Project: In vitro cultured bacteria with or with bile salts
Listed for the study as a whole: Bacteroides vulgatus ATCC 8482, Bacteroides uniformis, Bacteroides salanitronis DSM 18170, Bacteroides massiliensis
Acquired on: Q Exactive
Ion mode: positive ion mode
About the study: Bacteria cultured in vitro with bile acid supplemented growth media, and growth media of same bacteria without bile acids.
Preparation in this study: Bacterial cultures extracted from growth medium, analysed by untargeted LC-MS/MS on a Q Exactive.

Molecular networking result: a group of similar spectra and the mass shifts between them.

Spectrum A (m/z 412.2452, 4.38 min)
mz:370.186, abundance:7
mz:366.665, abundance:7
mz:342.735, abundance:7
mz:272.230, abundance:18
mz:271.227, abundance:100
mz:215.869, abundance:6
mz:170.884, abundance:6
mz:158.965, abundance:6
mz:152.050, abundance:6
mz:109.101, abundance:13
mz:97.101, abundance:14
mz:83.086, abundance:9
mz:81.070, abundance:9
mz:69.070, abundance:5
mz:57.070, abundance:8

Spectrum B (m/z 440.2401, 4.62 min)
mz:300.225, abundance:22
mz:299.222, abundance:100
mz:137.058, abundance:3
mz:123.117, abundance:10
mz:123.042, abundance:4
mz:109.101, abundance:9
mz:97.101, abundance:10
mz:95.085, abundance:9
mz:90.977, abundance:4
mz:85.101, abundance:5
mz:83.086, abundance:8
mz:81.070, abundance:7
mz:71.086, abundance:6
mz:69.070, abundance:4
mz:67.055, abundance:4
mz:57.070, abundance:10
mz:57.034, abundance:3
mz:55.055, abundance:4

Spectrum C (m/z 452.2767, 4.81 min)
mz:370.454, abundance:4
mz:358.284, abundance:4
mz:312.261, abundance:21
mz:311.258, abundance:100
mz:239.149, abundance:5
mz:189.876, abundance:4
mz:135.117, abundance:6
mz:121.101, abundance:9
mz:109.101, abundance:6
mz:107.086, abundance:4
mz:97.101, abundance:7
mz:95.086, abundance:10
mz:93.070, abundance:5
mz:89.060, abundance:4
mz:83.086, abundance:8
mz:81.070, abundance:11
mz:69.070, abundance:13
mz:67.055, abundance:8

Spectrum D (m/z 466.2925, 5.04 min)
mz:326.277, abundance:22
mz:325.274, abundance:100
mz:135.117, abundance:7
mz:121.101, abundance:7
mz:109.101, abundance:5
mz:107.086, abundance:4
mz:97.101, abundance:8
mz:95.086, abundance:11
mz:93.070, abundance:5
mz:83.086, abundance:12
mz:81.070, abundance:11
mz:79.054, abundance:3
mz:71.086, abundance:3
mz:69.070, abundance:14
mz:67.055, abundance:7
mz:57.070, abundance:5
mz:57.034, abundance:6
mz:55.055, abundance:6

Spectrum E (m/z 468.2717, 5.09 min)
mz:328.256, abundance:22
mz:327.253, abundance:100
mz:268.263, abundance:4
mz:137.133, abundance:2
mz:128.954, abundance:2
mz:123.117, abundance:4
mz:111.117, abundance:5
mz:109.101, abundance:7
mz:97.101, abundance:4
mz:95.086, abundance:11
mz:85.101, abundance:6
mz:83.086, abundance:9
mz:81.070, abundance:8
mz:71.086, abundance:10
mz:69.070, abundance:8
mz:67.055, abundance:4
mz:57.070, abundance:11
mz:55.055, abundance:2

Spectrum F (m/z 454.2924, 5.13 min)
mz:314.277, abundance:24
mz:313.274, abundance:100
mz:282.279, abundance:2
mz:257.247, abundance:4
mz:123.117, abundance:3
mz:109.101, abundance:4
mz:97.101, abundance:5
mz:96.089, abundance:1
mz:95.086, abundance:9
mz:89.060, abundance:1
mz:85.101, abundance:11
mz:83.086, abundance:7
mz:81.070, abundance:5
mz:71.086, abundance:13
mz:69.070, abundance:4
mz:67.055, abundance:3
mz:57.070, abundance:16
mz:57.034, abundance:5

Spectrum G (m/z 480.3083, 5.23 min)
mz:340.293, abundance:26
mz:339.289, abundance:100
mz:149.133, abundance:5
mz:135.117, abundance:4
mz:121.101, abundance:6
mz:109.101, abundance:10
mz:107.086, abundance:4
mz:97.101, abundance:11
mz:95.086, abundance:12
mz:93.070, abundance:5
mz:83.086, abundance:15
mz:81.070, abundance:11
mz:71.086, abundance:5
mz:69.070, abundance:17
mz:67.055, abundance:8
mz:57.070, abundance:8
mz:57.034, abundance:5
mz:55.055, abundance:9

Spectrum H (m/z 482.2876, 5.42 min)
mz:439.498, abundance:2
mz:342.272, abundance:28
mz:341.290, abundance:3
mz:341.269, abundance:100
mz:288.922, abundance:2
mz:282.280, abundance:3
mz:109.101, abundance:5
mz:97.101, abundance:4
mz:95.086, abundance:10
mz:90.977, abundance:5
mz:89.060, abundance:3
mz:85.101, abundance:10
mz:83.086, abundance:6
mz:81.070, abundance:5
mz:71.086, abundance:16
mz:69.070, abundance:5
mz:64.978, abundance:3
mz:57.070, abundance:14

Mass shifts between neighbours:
G = D +CH2 (14.016)
E = D +O -CH2 (1.979)
D = F +C (12.000)
D = C +CH2 (14.016)
H = D +O (15.995)
D = A +C4H6 (54.047)
E = B +C2H4 (28.032)

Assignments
D: Fragments are those of a lysophosphatidylethanolamine. Mass fits LPE 17:1, C22H44NO7P, as [M+H]+.
G: Level 3: LPE 18:1 | C23H46NO7P | [M+H]+.
E: Composition C21H43NO8P+; not identified further. (p = 1.00)
F: Main product ions: 313.274 C19H37O3+, 71.086 C5H11+, 57.070 C4H9+. LPE 16:0, C21H44NO7P, [M+H]+; lysophosphatidylethanolamine by its class-specific fragments. Branching and the place of the chain on the backbone are not determined.
C: LPE 16:1, C21H42NO7P, [M+H]+; lysophosphatidylethanolamine by its class-specific fragments. Double-bond position and branching are not determined.
H: Composition C22H45NO8P+; not identified further.
A: Fragment formulas: 271.227 C16H31O3+, 109.101 C8H13+, 97.101 C7H13+, 83.086 C6H11+, 81.070 C6H9+, 57.070 C4H9+. Level 3: LPE 13:0 | C18H38NO7P | [M+H]+.
B: Composition C19H39NO8P+; not identified further.
